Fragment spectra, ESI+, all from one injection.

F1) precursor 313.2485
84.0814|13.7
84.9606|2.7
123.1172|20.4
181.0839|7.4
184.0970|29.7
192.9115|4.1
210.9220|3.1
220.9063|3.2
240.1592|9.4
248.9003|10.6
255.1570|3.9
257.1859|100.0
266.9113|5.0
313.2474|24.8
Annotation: C17H33N2O3+; most likely C17H32N2O3 as [M+H]+. No structure assigned. RT = 4.5 min.
Assigned peaks: 313.2474 = C17H33N2O3+ precursor; 257.1859 = C13H25N2O3+ loss of C4H8; 240.1592 = C13H22NO3+ loss of C4H11N; 184.0970 = C9H14NO3+; 123.1172 = C9H15+; 84.0814 = C5H10N+

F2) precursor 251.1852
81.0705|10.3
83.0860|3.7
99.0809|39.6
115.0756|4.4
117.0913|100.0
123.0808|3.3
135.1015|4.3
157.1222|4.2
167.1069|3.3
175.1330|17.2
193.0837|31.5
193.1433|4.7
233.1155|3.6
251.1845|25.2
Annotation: C12H27O5+; most likely C12H26O5 as [M+H]+. No structure assigned. Class: Organooxygen compounds. RT = 4.7 min.
Structure candidates for C12H26O5 [M+H]+, most likely first: CC(O)COCC(C)OC(C)COCC(C)O 0.29; Tetrapropylene glycol, CC(O)COC(C)COC(C)COC(C)CO 0.18; CC(O)COC(C)COCC(C)OCC(C)O 0.17; 1-[2-[2-(2-hydroxypropoxy)propoxy]propoxy]propan-2-ol, CC(O)COCC(C)OCC(C)OCC(C)O 0.09; 3-[3-[3-(3-hydroxypropoxy)propoxy]propoxy]propan-1-ol, OCCCOCCCOCCCOCCCO 0.09; none of these 0.18
Assigned peaks: 251.1845 = C12H27O5+ precursor; 193.1433 = C9H21O4+ loss of C3H6O; 175.1330 = C9H19O3+ loss of C3H8O2; 157.1222 = C9H17O2+ loss of C3H10O3; 135.1015 = C6H15O3+; 117.0913 = C6H13O2+; 115.0756 = C6H11O2+; 99.0809 = C6H11O+; 81.0705 = C6H9+

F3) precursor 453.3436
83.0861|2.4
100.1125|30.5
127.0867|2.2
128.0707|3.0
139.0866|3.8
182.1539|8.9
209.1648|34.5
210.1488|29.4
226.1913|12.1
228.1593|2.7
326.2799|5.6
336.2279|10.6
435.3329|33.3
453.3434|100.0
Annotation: Ion formula C24H45N4O4+; adduct and structure open. Class: Lactams. RT = 4.7 min.
Assigned peaks: 453.3434 = C24H45N4O4+ precursor; 435.3329 = C24H43N4O3+ loss of H2O; 228.1593 = C12H22NO3+; 226.1913 = C12H24N3O+; 210.1488 = C12H20NO2+; 209.1648 = C12H21N2O+; 182.1539 = C11H20NO+; 139.0866 = C7H11N2O+; 128.0707 = C6H10NO2+; 127.0867 = C6H11N2O+; 100.1125 = C6H14N+; 83.0861 = C6H11+

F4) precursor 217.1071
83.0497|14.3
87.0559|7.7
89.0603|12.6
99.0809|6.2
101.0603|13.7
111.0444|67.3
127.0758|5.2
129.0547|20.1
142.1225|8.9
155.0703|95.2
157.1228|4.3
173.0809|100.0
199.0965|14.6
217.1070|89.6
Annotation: Ion formula C10H17O5+; adduct and structure open. RT = 4.7 min.
Assigned peaks: 217.1070 = C10H17O5+ precursor; 199.0965 = C10H15O4+ loss of H2O; 173.0809 = C8H13O4+ loss of C2H4O; 155.0703 = C8H11O3+ loss of C2H6O2; 129.0547 = C6H9O3+ loss of C4H8O2; 127.0758 = C7H11O2+ loss of C3H6O3; 111.0444 = C6H7O2+; 101.0603 = C5H9O2+; 99.0809 = C6H11O+; 89.0603 = C4H9O2+; 83.0497 = C5H7O+

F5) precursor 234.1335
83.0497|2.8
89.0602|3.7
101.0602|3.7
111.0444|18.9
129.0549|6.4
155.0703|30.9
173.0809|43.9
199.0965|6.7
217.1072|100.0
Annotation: Ion formula C10H20NO5+; adduct and structure open. RT = 4.6 min.
Assigned peaks: 217.1072 = C10H17O5+ loss of NH3; 199.0965 = C10H15O4+ loss of H2O + NH3; 173.0809 = C8H13O4+ loss of C2H7NO; 155.0703 = C8H11O3+ loss of C2H9NO2; 129.0549 = C6H9O3+; 111.0444 = C6H7O2+

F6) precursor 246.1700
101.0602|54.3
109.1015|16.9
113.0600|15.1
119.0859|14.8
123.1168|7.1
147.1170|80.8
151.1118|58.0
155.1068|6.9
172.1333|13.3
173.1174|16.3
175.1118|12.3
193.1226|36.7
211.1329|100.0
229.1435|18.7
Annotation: Ion formula C12H24NO4+; adduct and structure open. RT = 4.7 min.
Assigned peaks: 229.1435 = C12H21O4+ loss of NH3; 211.1329 = C12H19O3+ loss of H2O + NH3; 193.1226 = C12H17O2+ loss of 2 H2O + NH3; 175.1118 = C12H15O+ loss of H9NO3; 173.1174 = C9H17O3+ loss of C3H7NO; 172.1333 = C9H18NO2+ loss of C3H6O2; 155.1068 = C9H15O2+ loss of C3H9NO2; 151.1118 = C10H15O+ loss of C2H9NO3; 147.1170 = C11H15+ loss of CH9NO4; 123.1168 = C9H15+; 119.0859 = C9H11+; 113.0600 = C6H9O2+; 109.1015 = C8H13+; 101.0602 = C5H9O2+

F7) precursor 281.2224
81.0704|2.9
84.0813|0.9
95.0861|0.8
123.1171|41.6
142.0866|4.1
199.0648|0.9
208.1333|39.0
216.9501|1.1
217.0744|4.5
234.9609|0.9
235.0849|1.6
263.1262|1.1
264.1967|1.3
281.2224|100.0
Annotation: C16H29N2O2+; most likely C16H28N2O2 as [M+H]+. No structure assigned. RT = 4.5 min.
Structure candidates for C16H28N2O2 [M+H]+, most likely first: CC(C)C1CC(=O)N(C2CC(C)(C)NC(C)(C)C2)C1=O 0.23; CCCC1CC(=O)N(C2CC(C)(C)NC(C)(C)C2)C1=O 0.08; none of these 0.69
Assigned peaks: 281.2224 = C16H29N2O2+ precursor; 208.1333 = C12H18NO2+ loss of C4H11N; 142.0866 = C7H12NO2+; 123.1171 = C9H15+; 81.0704 = C6H9+

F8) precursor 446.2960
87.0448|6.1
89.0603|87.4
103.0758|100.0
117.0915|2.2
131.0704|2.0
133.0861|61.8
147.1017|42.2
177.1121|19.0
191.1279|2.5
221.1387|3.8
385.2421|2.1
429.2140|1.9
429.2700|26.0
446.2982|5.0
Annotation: C19H44NO10+; most likely C19H40O10 as [M+NH4]+. No structure assigned. RT = 4.5 min.
Structure candidates for C19H40O10 [M+NH4]+, most likely first: nonaethylene glycol monomethyl ether, COCCOCCOCCOCCOCCOCCOCCOCCOCCO 0.50; none of these 0.50
Assigned peaks: 446.2982 = C19H44NO10+ precursor; 429.2700 = C19H41O10+ loss of NH3; 177.1121 = C8H17O4+; 147.1017 = C7H15O3+; 133.0861 = C6H13O3+; 103.0758 = C5H11O2+; 89.0603 = C4H9O2+; 87.0448 = C4H7O2+

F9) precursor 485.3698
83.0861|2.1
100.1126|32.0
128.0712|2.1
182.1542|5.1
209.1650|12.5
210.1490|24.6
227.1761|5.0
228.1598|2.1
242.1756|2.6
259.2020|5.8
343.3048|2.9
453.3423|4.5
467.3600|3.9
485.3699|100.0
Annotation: C25H49N4O5+; most likely C25H48N4O5 as [M+H]+. No structure assigned. Class: Carboxylic acids and derivatives. RT = 4.7 min.
Assigned peaks: 485.3699 = C25H49N4O5+ precursor; 467.3600 = C25H47N4O4+ loss of H2O; 259.2020 = C13H27N2O3+; 242.1756 = C13H24NO3+; 228.1598 = C12H22NO3+; 227.1761 = C12H23N2O2+; 210.1490 = C12H20NO2+; 209.1650 = C12H21N2O+; 182.1542 = C11H20NO+; 128.0712 = C6H10NO2+; 100.1126 = C6H14N+; 83.0861 = C6H11+

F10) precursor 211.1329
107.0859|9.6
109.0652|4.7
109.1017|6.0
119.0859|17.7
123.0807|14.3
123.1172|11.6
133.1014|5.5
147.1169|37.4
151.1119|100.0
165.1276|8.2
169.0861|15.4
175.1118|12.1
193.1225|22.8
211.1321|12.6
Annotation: Ion formula C12H19O3+; adduct and structure open. RT = 4.6 min.
Assigned peaks: 211.1321 = C12H19O3+ precursor; 193.1225 = C12H17O2+ loss of H2O; 175.1118 = C12H15O+ loss of 2 H2O; 169.0861 = C9H13O3+ loss of C3H6; 165.1276 = C11H17O+ loss of CH2O2; 151.1119 = C10H15O+ loss of C2H4O2; 147.1169 = C11H15+ loss of CH2O2 + H2O; 133.1014 = C10H13+ loss of C2H6O3; 123.1172 = C9H15+ loss of C3H4O3; 123.0807 = C8H11O+ loss of C4H8O2; 119.0859 = C9H11+ loss of C3H8O3; 109.1017 = C8H13+; 109.0652 = C7H9O+; 107.0859 = C8H11+

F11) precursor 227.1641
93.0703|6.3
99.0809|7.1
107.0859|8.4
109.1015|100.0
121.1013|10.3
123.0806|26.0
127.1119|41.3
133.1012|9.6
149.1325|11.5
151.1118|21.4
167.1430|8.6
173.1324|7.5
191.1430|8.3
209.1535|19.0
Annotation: Ion formula C13H23O3+; adduct and structure open. RT = 4.8 min.
Assigned peaks: 209.1535 = C13H21O2+ loss of H2O; 191.1430 = C13H19O+ loss of 2 H2O; 173.1324 = C13H17+ loss of 3 H2O; 167.1430 = C11H19O+ loss of C2H4O2; 151.1118 = C10H15O+ loss of C3H8O2; 149.1325 = C11H17+ loss of C2H6O3; 133.1012 = C10H13+ loss of C3H10O3; 127.1119 = C8H15O+; 123.0806 = C8H11O+; 121.1013 = C9H13+; 109.1015 = C8H13+; 107.0859 = C8H11+; 99.0809 = C6H11O+; 93.0703 = C7H9+

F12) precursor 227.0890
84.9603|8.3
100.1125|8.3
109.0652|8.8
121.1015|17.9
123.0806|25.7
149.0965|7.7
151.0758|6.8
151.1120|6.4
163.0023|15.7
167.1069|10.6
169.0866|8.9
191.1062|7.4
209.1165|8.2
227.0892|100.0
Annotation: C9H16NaO5+; most likely C9H16O5 as [M+Na]+. No structure assigned. Another ion of the same compound would help confirm this. RT = 4.5 min.
Assigned peaks: 227.0892 = C9H16NaO5+ precursor; 169.0866 = C9H13O3+ loss of H3NaO2; 151.0758 = C9H11O2+ loss of H5NaO3; 123.0806 = C8H11O+; 109.0652 = C7H9O+

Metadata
Organism: Pseudo-nitzschia cuspidata
Acquired on: Q Exactive
Preparation in this study: Cells extracted with 20% MeOH; supernatants enriched and desalted by PPL solid phase extraction. Q Exactive, top5 DDA MS/MS, positive mode.
This injection: method: Q Exactive, positive mode, top5 DDA; material: cell extract; extract: 20% methanol
Study: Pseudonitzschia Cell Extracts 191228
Keywords: Pseudo-Nitzschia, Metabolomics, GNPS
Accession: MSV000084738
